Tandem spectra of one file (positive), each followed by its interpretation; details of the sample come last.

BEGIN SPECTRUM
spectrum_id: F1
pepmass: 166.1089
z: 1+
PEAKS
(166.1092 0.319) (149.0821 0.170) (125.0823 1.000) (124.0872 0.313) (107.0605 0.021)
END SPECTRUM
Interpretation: Ion formula C7H12N5+; adduct and structure open. Confidence 1.00. Observed at 11.8 min.
Annotated peaks: 124.0872: C6H10N3+ loss of CH2N2; 125.0823: C5H9N4+ loss of C2H3N; 149.0821: C7H9N4+ loss of NH3; 166.1092: precursor

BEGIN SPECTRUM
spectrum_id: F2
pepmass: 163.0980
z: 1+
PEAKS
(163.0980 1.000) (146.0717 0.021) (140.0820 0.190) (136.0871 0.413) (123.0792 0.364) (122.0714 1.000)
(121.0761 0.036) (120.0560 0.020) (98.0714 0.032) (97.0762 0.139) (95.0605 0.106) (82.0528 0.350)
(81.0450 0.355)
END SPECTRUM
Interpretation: Ion formula C8H11N4+; adduct and structure open. Confidence 1.00. Observed at 11.8 min.
Annotated peaks: 81.0450: C4H5N2+ loss of C4H6N2; 95.0605: C5H7N2+ loss of C3H4N2; 97.0762: C5H9N2+ loss of C3H2N2; 122.0714: C6H8N3+ loss of C2H3N; 123.0792: C6H9N3+•; 136.0871: C7H10N3+ loss of HCN; 163.0980: precursor

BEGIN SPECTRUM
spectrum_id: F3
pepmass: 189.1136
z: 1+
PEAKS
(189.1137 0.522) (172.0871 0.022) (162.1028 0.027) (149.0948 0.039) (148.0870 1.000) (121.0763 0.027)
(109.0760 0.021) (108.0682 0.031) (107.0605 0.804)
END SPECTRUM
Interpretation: Ion formula C10H13N4+; adduct and structure open. Confidence 0.99. Observed at 11.9 min.
Annotated peaks: 107.0605: C6H7N2+ loss of C4H6N2; 148.0870: C8H10N3+ loss of C2H3N; 189.1137: precursor

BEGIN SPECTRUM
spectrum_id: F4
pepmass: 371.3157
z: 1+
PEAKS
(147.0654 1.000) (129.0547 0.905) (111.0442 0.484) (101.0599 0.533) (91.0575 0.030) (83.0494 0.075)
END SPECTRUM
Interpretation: C22H42O4, seen as [M+H]+. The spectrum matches Di(2-ethylhexyl) adipate, CCCCC(CC)COC(=O)CCCCC(=O)OCC(CC)CCCC (MSI level 2). (Fatty Acyls). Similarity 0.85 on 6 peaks. Observed at 12.0 min.
Annotated peaks: 101.0599: C5H9O2+; 111.0442: C6H7O2+; 129.0547: C6H9O3+; 147.0654: C6H11O4+

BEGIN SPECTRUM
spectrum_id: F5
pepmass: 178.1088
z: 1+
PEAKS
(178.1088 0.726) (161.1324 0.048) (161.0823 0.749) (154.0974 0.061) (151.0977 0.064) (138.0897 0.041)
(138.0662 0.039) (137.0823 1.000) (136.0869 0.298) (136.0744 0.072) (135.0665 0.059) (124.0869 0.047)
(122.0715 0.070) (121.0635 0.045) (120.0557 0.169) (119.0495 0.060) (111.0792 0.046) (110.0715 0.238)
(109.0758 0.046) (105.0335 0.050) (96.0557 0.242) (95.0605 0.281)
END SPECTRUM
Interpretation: Ion formula C8H12N5+; adduct and structure open. Confidence 1.00. Observed at 12.0 min.
Annotated peaks: 95.0605: C5H7N2+ loss of C3H5N3; 96.0557: C4H6N3+ loss of C4H6N2; 109.0758: C6H9N2+ loss of C2H3N3; 110.0715: C5H8N3+ loss of C3H4N2; 120.0557: C6H6N3+ loss of C2H6N2; 122.0715: C6H8N3+ loss of C2H4N2; 124.0869: C6H10N3+ loss of C2H2N2; 135.0665: C6H7N4+ loss of C2H5N; 136.0869: C7H10N3+ loss of CH2N2; 137.0823: C6H9N4+ loss of C2H3N; 151.0977: C7H11N4+ loss of HCN; 161.0823: C8H9N4+ loss of NH3; 178.1088: precursor

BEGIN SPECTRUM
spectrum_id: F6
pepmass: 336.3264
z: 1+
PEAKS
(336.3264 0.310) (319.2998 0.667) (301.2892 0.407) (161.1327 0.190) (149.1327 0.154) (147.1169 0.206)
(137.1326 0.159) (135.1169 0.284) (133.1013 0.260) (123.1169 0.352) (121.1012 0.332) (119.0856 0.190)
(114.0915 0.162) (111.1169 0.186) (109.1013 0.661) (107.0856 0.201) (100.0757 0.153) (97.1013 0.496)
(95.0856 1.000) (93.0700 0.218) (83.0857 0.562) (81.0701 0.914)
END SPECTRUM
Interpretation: Ion formula C22H42NO+; adduct and structure open. Confidence 0.99. Observed at 12.1 min.
Annotated peaks: 81.0701: C6H9+; 83.0857: C6H11+; 93.0700: C7H9+; 95.0856: C7H11+; 97.1013: C7H13+; 100.0757: C5H10NO+; 107.0856: C8H11+; 109.1013: C8H13+; 111.1169: C8H15+; 114.0915: C6H12NO+; 119.0856: C9H11+; 121.1012: C9H13+; 123.1169: C9H15+; 133.1013: C10H13+; 135.1169: C10H15+; 137.1326: C10H17+; 147.1169: C11H15+; 149.1327: C11H17+; 161.1327: C12H17+; 301.2892: C22H37+ loss of H2O + NH3; 319.2998: C22H39O+ loss of NH3; 336.3264: precursor

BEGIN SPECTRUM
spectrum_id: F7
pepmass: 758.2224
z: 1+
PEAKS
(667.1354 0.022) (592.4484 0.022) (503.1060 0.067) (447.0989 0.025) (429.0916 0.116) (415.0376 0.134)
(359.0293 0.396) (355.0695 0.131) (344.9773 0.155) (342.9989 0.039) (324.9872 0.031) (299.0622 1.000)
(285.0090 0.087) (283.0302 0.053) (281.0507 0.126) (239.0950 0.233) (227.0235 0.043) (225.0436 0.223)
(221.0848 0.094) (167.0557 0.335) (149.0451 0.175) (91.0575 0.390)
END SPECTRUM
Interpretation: Unknown. Observed at 12.1 min.

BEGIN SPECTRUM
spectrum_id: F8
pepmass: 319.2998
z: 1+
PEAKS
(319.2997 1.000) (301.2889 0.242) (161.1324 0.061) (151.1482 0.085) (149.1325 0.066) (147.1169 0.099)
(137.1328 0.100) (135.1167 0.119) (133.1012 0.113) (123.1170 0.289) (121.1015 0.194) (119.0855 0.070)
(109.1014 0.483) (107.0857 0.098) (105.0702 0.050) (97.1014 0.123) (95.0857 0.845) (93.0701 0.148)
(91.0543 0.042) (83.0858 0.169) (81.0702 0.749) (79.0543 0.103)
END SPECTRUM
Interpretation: Ion formula C22H39O+; adduct and structure open. Likely class: Fatty Acyls. Confidence 1.00. May be an in-source fragment of F6. Observed at 12.1 min.
Annotated peaks: 79.0543: C6H7+; 81.0702: C6H9+; 83.0858: C6H11+; 91.0543: C7H7+; 93.0701: C7H9+; 95.0857: C7H11+; 97.1014: C7H13+; 105.0702: C8H9+; 107.0857: C8H11+; 109.1014: C8H13+; 119.0855: C9H11+; 121.1015: C9H13+; 123.1170: C9H15+; 133.1012: C10H13+; 135.1167: C10H15+; 137.1328: C10H17+; 147.1169: C11H15+; 149.1325: C11H17+; 151.1482: C11H19+; 161.1324: C12H17+; 301.2889: C22H37+ loss of H2O; 319.2997: precursor

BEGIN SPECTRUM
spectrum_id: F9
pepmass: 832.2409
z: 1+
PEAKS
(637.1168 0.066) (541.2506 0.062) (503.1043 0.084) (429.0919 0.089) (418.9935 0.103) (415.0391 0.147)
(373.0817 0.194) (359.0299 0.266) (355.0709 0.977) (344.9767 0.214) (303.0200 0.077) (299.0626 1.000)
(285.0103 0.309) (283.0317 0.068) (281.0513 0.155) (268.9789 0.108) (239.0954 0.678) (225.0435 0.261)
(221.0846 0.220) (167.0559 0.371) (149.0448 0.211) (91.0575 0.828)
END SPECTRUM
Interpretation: No confident match or formula. Observed at 12.1 min.

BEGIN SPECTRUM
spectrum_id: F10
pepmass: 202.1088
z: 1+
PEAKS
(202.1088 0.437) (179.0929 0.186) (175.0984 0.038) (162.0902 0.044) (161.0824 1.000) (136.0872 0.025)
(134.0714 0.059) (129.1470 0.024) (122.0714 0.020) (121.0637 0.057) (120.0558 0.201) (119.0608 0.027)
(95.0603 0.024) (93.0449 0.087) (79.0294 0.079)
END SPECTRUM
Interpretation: Ion formula C10H12N5+; adduct and structure open. Confidence 0.99. Observed at 12.1 min.
Annotated peaks: 79.0294: C4H3N2+; 93.0449: C5H5N2+; 120.0558: C6H6N3+ loss of C4H6N2; 134.0714: C7H8N3+ loss of C3H4N2; 161.0824: C8H9N4+ loss of C2H3N; 202.1088: precursor

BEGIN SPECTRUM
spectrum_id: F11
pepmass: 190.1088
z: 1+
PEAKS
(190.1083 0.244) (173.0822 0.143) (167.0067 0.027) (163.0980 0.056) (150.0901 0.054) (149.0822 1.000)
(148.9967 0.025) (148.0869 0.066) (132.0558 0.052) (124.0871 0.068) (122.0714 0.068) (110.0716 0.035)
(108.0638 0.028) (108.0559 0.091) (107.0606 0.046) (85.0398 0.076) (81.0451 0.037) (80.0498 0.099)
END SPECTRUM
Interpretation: Ion formula C9H12N5+; adduct and structure open. Confidence 0.99. Observed at 12.2 min.
Annotated peaks: 80.0498: C5H6N+; 107.0606: C6H7N2+ loss of C3H5N3; 108.0559: C5H6N3+ loss of C4H6N2; 122.0714: C6H8N3+ loss of C3H4N2; 124.0871: C6H10N3+ loss of C3H2N2; 132.0558: C7H6N3+ loss of C2H6N2; 148.0869: C8H10N3+ loss of CH2N2; 149.0822: C7H9N4+ loss of C2H3N; 163.0980: C8H11N4+ loss of HCN; 173.0822: C9H9N4+ loss of NH3; 190.1083: precursor

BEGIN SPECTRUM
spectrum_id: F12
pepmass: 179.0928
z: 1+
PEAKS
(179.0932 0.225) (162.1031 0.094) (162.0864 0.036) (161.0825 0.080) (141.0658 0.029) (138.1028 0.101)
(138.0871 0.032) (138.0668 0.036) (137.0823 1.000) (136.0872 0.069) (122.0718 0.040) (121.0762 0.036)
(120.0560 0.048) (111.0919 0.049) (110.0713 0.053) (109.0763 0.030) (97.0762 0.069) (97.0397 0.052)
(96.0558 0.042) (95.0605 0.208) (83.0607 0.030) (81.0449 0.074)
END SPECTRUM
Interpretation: Ion formula C8H11N4O+; adduct and structure open. Confidence 0.96. Observed at 12.2 min.
Annotated peaks: 81.0449: C4H5N2+ loss of C4H6N2O; 95.0605: C5H7N2+ loss of C3H4N2O; 96.0558: C4H6N3+ loss of C4H5NO; 97.0397: C4H5N2O+ loss of C4H6N2; 97.0762: C5H9N2+ loss of C3H2N2O; 110.0713: C5H8N3+ loss of C3H3NO; 111.0919: C6H11N2+ loss of C2N2O; 120.0560: C6H6N3+ loss of C2H5NO; 136.0872: C7H10N3+ loss of HNCO; 137.0823: C6H9N4+ loss of C2H2O; 161.0825: C8H9N4+ loss of H2O; 179.0932: precursor

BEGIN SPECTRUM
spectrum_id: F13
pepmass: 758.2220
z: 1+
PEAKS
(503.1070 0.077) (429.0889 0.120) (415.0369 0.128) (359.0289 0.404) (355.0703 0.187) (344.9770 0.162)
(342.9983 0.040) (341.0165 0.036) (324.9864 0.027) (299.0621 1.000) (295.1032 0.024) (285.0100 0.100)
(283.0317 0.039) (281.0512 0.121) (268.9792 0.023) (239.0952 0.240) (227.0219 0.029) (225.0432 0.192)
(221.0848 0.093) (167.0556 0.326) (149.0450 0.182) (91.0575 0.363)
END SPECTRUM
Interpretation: Unassigned. Observed at 12.2 min.

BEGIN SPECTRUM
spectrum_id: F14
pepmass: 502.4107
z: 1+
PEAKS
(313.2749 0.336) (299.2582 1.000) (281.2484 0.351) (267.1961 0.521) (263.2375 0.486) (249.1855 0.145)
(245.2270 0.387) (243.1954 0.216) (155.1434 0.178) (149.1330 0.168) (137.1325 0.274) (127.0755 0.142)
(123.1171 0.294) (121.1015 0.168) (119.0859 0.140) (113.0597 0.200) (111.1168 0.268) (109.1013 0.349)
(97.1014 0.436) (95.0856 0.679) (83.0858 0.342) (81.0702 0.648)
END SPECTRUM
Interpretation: Ion formula C28H56NO6+; adduct and structure open. Confidence 0.94. Observed at 12.2 min.
Annotated peaks: 81.0702: C6H9+; 83.0858: C6H11+; 95.0856: C7H11+; 97.1014: C7H13+; 109.1013: C8H13+; 111.1168: C8H15+; 113.0597: C6H9O2+; 119.0859: C9H11+; 121.1015: C9H13+; 123.1171: C9H15+; 127.0755: C7H11O2+; 137.1325: C10H17+; 149.1330: C11H17+; 155.1434: C10H19O+; 243.1954: C14H27O3+; 245.2270: C18H29+; 249.1855: C16H25O2+; 263.2375: C18H31O+; 267.1961: C16H27O3+; 281.2484: C18H33O2+; 299.2582: C18H35O3+; 313.2749: C19H37O3+

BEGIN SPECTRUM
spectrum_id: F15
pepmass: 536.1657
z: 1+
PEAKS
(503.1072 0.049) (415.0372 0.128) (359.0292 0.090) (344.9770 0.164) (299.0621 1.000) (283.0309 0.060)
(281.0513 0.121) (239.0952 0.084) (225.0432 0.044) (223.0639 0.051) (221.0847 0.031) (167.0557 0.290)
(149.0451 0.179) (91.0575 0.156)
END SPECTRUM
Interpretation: Unknown. Observed at 12.3 min.

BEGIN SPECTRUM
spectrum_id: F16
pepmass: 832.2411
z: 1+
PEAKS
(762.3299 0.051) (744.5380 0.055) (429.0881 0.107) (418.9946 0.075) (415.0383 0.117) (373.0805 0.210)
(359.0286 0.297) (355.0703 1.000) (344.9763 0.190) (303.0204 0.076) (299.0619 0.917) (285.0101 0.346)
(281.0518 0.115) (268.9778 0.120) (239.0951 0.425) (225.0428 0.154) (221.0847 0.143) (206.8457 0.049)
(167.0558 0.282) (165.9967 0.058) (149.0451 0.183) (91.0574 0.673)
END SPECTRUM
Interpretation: No confident match or formula. Observed at 12.3 min.

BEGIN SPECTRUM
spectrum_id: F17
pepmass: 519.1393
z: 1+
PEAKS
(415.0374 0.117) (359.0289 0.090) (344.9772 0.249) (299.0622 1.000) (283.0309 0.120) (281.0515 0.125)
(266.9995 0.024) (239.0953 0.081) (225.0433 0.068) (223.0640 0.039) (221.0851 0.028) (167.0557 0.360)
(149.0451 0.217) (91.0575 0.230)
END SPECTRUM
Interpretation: Unknown. Observed at 12.3 min.

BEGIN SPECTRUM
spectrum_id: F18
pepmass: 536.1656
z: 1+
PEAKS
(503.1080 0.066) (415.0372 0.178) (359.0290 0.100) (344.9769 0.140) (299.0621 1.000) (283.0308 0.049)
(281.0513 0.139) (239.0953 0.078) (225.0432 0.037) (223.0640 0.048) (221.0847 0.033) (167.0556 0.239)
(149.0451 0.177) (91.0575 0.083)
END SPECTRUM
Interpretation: Not annotated. Observed at 12.4 min.

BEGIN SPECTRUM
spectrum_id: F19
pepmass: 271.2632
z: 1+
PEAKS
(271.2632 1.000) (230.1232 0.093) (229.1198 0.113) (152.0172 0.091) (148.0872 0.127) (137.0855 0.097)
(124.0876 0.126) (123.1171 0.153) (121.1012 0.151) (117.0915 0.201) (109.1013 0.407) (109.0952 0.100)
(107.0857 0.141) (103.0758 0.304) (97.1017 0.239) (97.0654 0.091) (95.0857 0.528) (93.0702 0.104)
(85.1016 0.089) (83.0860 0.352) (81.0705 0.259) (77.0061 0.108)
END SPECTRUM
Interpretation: Likely formula C17H34O2 ([M+H]+, ion C17H35O2+). Confidence 0.94. Observed at 12.4 min.
Annotated peaks: 81.0705: C6H9+; 83.0860: C6H11+; 85.1016: C6H13+; 93.0702: C7H9+; 95.0857: C7H11+; 97.0654: C6H9O+; 97.1017: C7H13+; 103.0758: C5H11O2+; 107.0857: C8H11+; 109.1013: C8H13+; 117.0915: C6H13O2+; 121.1012: C9H13+; 123.1171: C9H15+; 271.2632: precursor

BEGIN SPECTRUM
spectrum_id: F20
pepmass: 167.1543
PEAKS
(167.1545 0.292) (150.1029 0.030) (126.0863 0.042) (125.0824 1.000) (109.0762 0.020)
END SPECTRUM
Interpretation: Not annotated. Observed at 12.4 min.

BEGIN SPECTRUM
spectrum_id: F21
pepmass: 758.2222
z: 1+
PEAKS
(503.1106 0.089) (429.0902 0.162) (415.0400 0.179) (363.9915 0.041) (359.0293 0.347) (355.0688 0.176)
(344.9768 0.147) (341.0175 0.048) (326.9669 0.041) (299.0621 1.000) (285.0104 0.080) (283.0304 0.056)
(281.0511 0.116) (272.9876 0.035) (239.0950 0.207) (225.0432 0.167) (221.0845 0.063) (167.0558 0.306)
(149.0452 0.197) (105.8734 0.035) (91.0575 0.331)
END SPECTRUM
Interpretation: Unknown. Observed at 12.4 min.

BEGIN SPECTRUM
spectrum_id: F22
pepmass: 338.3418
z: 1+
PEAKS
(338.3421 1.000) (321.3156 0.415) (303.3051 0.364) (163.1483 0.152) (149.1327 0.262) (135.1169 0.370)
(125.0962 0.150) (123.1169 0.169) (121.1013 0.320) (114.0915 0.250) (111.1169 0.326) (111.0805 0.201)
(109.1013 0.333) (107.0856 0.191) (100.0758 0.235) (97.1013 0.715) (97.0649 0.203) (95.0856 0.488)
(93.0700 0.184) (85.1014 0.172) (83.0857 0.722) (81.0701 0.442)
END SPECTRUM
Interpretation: Ion formula C22H44NO+; adduct and structure open. Likely class: Fatty Acyls. May be an in-source fragment. Confidence 1.00. Observed at 12.4 min.
Annotated peaks: 81.0701: C6H9+; 83.0857: C6H11+; 85.1014: C6H13+; 93.0700: C7H9+; 95.0856: C7H11+; 97.0649: C6H9O+; 97.1013: C7H13+; 100.0758: C5H10NO+; 107.0856: C8H11+; 109.1013: C8H13+; 111.0805: C7H11O+; 111.1169: C8H15+; 114.0915: C6H12NO+; 121.1013: C9H13+; 123.1169: C9H15+; 125.0962: C8H13O+; 135.1169: C10H15+; 149.1327: C11H17+; 163.1483: C12H19+; 303.3051: C22H39+ loss of H2O + NH3; 321.3156: C22H41O+ loss of NH3; 338.3421: precursor

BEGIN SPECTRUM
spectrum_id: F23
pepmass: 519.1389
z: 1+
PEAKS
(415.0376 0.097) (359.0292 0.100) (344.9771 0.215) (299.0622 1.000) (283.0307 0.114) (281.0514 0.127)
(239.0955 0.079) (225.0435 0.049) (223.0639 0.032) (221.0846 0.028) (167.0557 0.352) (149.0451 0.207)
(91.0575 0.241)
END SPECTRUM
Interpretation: No confident match or formula. Observed at 12.4 min.

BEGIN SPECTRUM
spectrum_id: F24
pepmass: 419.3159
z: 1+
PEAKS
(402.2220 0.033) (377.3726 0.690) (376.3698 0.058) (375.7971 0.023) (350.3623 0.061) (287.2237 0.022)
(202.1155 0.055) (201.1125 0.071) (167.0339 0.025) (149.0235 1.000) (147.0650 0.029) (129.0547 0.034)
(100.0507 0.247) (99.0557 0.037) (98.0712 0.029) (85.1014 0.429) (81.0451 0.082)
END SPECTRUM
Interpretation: Likely formula C26H42O4 ([M+H]+, ion C26H43O4+). Likely class: Benzene and substituted derivatives. Confidence 0.99. Observed at 12.4 min.
Annotated peaks: 85.1014: C6H13+; 149.0235: C8H5O3+; 201.1125: C10H17O4+
Ranked candidates for C26H42O4 [M+H]+: 0.25 Diisononyl phthalate, CC(C)CCCCCCOC(=O)c1ccccc1C(=O)OCCCCCCC(C)C; 0.08 Bis(3,5,5-trimethylhexyl) phthalate, CC(CCOC(=O)c1ccccc1C(=O)OCCC(C)CC(C)(C)C)CC(C)(C)C; 0.06 Dinonyl phthalate, CCCCCCCCCOC(=O)c1ccccc1C(=O)OCCCCCCCCC; 0.04 bis(4,5-dimethylheptyl) benzene-1,2-dicarboxylate, CCC(C)C(C)CCCOC(=O)c1ccccc1C(=O)OCCCC(C)C(C)CC; 0.04 Octyl decyl phthalate, CCCCCCCCCCOC(=O)c1ccccc1C(=O)OCCCCCCCC; 0.53 other

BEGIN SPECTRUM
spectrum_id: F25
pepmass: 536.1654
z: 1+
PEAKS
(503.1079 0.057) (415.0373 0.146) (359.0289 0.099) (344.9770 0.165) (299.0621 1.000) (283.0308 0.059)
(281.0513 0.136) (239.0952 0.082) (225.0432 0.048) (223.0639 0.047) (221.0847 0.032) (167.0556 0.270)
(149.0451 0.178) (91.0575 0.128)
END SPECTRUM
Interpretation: Unassigned. Observed at 12.4 min.

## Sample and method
Source given for the study: environmental samples
Mass spectrometer: Q Exactive
Study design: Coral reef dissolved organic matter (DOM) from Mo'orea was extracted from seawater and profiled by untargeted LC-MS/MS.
Material: seawater DOM (PPL extract)
Setting: coral reef, Mo'orea
Method: Q Exactive LC-MS/MS, PPL extract
Title: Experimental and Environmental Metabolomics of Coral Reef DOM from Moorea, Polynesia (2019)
